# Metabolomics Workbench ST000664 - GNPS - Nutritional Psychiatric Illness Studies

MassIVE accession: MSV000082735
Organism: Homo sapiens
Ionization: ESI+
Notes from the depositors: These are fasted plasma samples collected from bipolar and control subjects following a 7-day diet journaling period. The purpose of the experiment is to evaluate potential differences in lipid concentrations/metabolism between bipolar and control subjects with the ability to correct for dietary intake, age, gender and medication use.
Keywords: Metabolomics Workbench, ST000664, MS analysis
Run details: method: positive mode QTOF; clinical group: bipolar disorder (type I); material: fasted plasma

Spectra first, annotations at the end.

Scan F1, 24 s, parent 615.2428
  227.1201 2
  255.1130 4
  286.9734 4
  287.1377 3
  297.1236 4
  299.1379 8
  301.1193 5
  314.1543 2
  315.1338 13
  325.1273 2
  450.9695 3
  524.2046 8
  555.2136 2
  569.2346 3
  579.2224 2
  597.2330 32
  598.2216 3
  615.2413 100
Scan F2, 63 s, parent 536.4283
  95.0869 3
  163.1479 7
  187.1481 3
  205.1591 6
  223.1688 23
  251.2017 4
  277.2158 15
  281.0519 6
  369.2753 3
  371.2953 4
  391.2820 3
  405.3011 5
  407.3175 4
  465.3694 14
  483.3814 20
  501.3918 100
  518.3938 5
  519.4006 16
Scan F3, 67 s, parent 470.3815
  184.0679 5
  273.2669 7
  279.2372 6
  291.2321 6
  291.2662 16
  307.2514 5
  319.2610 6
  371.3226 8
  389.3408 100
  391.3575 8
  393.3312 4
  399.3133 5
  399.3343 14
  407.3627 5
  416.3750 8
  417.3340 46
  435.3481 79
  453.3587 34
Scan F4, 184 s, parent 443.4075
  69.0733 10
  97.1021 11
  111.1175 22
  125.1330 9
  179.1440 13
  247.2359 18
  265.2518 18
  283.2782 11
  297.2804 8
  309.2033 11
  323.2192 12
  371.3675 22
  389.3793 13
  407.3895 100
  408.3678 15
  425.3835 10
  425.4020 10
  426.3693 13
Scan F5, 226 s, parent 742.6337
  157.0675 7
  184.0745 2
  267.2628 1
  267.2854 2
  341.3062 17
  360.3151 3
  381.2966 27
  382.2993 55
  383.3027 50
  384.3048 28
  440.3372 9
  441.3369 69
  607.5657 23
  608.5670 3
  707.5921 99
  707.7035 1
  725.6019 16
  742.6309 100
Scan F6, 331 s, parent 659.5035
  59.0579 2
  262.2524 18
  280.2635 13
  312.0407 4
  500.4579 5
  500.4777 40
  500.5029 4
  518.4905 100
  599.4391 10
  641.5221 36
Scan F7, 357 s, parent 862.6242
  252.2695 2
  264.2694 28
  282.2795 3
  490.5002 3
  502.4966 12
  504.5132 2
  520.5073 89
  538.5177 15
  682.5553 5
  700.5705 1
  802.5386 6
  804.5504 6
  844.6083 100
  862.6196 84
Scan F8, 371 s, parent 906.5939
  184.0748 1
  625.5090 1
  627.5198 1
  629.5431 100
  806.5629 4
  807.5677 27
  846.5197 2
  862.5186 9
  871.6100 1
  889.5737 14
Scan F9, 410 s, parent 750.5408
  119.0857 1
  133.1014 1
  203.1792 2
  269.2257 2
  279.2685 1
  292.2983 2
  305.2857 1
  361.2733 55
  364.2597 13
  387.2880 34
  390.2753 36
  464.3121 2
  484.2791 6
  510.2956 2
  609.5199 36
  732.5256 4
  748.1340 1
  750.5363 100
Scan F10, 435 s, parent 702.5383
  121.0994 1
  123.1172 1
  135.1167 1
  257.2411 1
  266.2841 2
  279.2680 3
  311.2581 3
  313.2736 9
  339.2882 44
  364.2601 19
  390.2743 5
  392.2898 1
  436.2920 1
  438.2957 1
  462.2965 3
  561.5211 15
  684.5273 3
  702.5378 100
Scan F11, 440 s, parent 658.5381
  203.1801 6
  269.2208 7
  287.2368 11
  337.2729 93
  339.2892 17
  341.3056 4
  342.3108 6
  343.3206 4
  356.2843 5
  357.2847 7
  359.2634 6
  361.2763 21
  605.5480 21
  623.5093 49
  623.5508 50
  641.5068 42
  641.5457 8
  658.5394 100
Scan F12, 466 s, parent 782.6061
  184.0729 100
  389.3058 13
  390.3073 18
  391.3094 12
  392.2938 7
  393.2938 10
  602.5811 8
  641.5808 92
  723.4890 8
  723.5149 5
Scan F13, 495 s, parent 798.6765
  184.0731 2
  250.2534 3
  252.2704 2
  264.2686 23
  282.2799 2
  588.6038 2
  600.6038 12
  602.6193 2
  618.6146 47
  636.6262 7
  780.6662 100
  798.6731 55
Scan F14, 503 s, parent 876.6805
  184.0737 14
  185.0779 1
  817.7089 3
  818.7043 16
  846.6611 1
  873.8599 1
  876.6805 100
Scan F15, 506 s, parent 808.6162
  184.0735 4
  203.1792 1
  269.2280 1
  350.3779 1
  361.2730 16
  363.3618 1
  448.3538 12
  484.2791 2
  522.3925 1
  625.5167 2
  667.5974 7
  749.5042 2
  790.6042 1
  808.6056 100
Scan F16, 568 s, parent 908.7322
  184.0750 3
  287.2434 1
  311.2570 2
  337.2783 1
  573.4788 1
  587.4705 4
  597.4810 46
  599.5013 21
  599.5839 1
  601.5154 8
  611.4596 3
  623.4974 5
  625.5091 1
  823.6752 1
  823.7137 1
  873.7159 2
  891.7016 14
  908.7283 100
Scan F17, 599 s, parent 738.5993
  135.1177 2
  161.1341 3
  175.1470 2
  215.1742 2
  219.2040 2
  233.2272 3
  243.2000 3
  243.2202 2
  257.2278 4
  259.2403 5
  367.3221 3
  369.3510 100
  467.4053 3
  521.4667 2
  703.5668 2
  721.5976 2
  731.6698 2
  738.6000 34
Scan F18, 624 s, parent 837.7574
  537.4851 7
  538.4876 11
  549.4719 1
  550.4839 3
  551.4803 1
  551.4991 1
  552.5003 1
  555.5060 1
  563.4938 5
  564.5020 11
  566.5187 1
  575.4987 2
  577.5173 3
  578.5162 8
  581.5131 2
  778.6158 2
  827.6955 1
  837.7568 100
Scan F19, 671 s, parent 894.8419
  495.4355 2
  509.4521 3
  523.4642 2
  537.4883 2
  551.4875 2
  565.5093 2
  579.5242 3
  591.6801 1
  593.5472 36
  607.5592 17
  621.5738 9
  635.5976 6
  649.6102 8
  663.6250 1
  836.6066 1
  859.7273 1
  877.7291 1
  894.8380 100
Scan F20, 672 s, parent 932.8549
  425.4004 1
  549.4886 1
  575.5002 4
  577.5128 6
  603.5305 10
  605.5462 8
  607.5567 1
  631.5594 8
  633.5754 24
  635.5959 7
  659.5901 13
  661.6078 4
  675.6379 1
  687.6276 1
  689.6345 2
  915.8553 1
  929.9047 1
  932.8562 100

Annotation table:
F1 (615.2428): Likely formula C33H34N4O8 ([M+H]+, ion C33H35N4O8+). (p = 0.92).
Peak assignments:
  227.1201: C14H15N2O+
  255.1130: C15H15N2O2+
  297.1236: C17H17N2O3+
  301.1193: C16H17N2O4+
  315.1338: C17H19N2O4+
  555.2136: C32H31N2O7+ loss of CH4N2O
  579.2224: C33H31N4O6+ loss of 2 H2O
  597.2330: C33H33N4O7+ loss of H2O
  598.2216: C33H32N3O8+ loss of NH3
  615.2413: precursor
F2 (536.4283): Likely formula C32H54O5 ([M+NH4]+, ion C32H58NO5+).
Peak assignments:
  163.1479: C12H19+
  205.1591: C14H21O+
  223.1688: C14H23O2+
  251.2017: C16H27O2+
  277.2158: C18H29O2+
  405.3011: C25H41O4+
  407.3175: C25H43O4+
  483.3814: C32H51O3+ loss of 2 H2O + NH3
  501.3918: C32H53O4+ loss of H2O + NH3
F3 (470.3815): The ion is C27H52NO5+.
Peak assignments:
  389.3408: C26H45O2+ loss of CH7NO3
  391.3575: C26H47O2+ loss of CH5NO3
  399.3133: C23H43O5+ loss of C4H9N
  416.3750: C24H50NO4+ loss of C3H2O
  435.3481: C27H47O4+ loss of H2O + NH3
  453.3587: C27H49O5+ loss of NH3
F4 (443.4075): The ion is C27H55O4+.
Ranked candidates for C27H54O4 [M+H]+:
  10,13-dihydroxyheptacosanoic acid, CCCCCCCCCCCCCCC(O)CCC(O)CCCCCCCCC(=O)O: 0.04
  13,16-dihydroxyheptacosanoic acid, CCCCCCCCCCCC(O)CCC(O)CCCCCCCCCCCC(=O)O: 0.03
  none of these: 0.93
Peak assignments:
  97.1021: C7H13+
  111.1175: C8H15+
  125.1330: C9H17+
  179.1440: C12H19O+
  297.2804: C19H37O2+
  371.3675: C27H47+ loss of H8O4
  389.3793: C27H49O+ loss of 3 H2O
  407.3895: C27H51O2+ loss of 2 H2O
  425.4020: C27H53O3+ loss of H2O
F5 (742.6337): The ion is best explained as C47H84NO5+.
Peak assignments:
  341.3062: C21H41O3+
  384.3048: C26H40O2+•
  440.3372: C25H46NO5+
  441.3369: C29H45O3+
  607.5657: C39H75O4+
  742.6309: precursor
F6 (659.5035): Likely formula C36H71N2O6P ([M+H]+, ion C36H72N2O6P+). (p = 0.95).
Peak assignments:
  262.2524: C18H32N+
  280.2635: C18H34NO+
  500.5029: C31H66NO3+
  518.4905: C34H64NO2+
F7 (862.6242): Ion C46H88NO13+; neutral C46H87NO13, RDBE 4; structure open.
Peak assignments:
  264.2694: C18H34N+
  502.4966: C34H64NO+
  520.5073: C34H66NO2+
  538.5177: C34H68NO3+
  804.5504: C42H78NO13+ loss of C4H10
  862.6196: precursor
F8 (906.5939): Likely formula C47H85O13P ([M+NH4]+, ion C47H89NO13P+). Class: Glycerophospholipids.
F9 (750.5408): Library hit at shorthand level: PE O-38:6 | C43H76NO7P | [M+H]+.
Peak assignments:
  119.0857: C9H11+
  133.1014: C10H13+
  203.1792: C15H23+
  269.2257: C20H29+
  279.2685: C19H35O+
  305.2857: C21H37O+
  361.2733: C23H37O3+
  364.2597: C18H39NO4P+
  387.2880: C25H39O3+
  390.2753: C20H41NO4P+
  510.2956: C27H45NO6P+
  750.5363: precursor
F10 (702.5383): C39H76NO7P, [M+H]+: PE O-34:2 or an isomer (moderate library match).
Peak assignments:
  123.1172: C9H15+
  135.1167: C10H15+
  266.2841: C18H36N+
  311.2581: C19H35O3+
  313.2736: C19H37O3+
  339.2882: C21H39O3+
  364.2601: C18H39NO4P+
  438.2957: C21H45NO6P+
  702.5378: precursor
F11 (658.5381): The ion is C41H72NO5+. Class: Glycerolipids.
Peak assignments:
  203.1801: C15H23+
  287.2368: C20H31O+
  337.2729: C21H37O3+
  339.2892: C21H39O3+
  341.3056: C21H41O3+
  343.3206: C21H43O3+
  361.2763: C23H37O3+
  623.5093: C41H67O4+ loss of H2O + NH3
  658.5394: precursor
F12 (782.6061): Level 4: C45H85NO7P+.
Peak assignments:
  184.0729: C5H15NO4P+
  389.3058: C25H41O3+
  391.3094: C24H41NO3+•
F13 (798.6765): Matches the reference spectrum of HexCer 18:1;O2/23:0: C47H91NO8, ion [M+H]+.
Peak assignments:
  250.2534: C17H32N+
  252.2704: C17H34N+
  264.2686: C18H34N+
  282.2799: C18H36NO+
  618.6146: C45H78+•
F14 (876.6805): ether phosphatidylcholine; PC O-44:6; C52H94NO7P; [M+H]+.
Peak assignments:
  184.0737: C5H15NO4P+
  876.6805: precursor
F15 (808.6162): The ion is C47H87NO7P+. (p = 0.97).
Peak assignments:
  184.0735: C5H15NO4P+
  203.1792: C15H23+
  350.3779: C24H48N+
  361.2730: C23H37O3+
  363.3618: C25H47O+
  448.3538: C24H51NO4P+
F16 (908.7322): The ion is C57H98NO7+. Class: Glycerolipids.
Peak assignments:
  184.0750: C12H10NO+
  311.2570: C19H35O3+
  587.4705: C37H63O5+
  597.4810: C38H63NO4+•
  599.5013: C39H67O4+
  908.7283: precursor
F17 (738.5993): Likely formula C47H76O5 ([M+NH4]+, ion C47H80NO5+).
Ranked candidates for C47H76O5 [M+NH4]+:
  CCCCCC(O)C=CC1C(O)CC(=O)C1CC=CCCCC(=O)OC1CCC2(C)C(=CCC3C2CCC2(C)C(C(C)CCCC(C)C)CCC32)C1: 0.14
  none of these: 0.86
Peak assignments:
  257.2278: C19H29+
  369.3510: C27H45+
  738.6000: precursor
F18 (837.7574): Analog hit: TG 47:1 | [M+NH4]+ | delta +29.0265 | +CH3N. So [M+NH4]+ of C51H97NO6. The formula is firmer than the structure.
Peak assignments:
  537.4851: C34H65O4+
F19 (894.8419): Formula only (level 4): ion C56H112NO6+; adduct uncertain.
Peak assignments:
  537.4883: C34H65O4+
  593.5472: C38H73O4+
  635.5976: C41H79O4+
  649.6102: C42H81O4+
F20 (932.8549): The ion is best explained as C59H114NO6+.
Peak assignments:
  425.4004: C27H53O3+
  631.5594: C40H73NO4+•
  633.5754: C40H75NO4+•
  635.5959: C41H79O4+
  659.5901: C42H77NO4+•
  687.6276: C45H83O4+
  932.8562: precursor
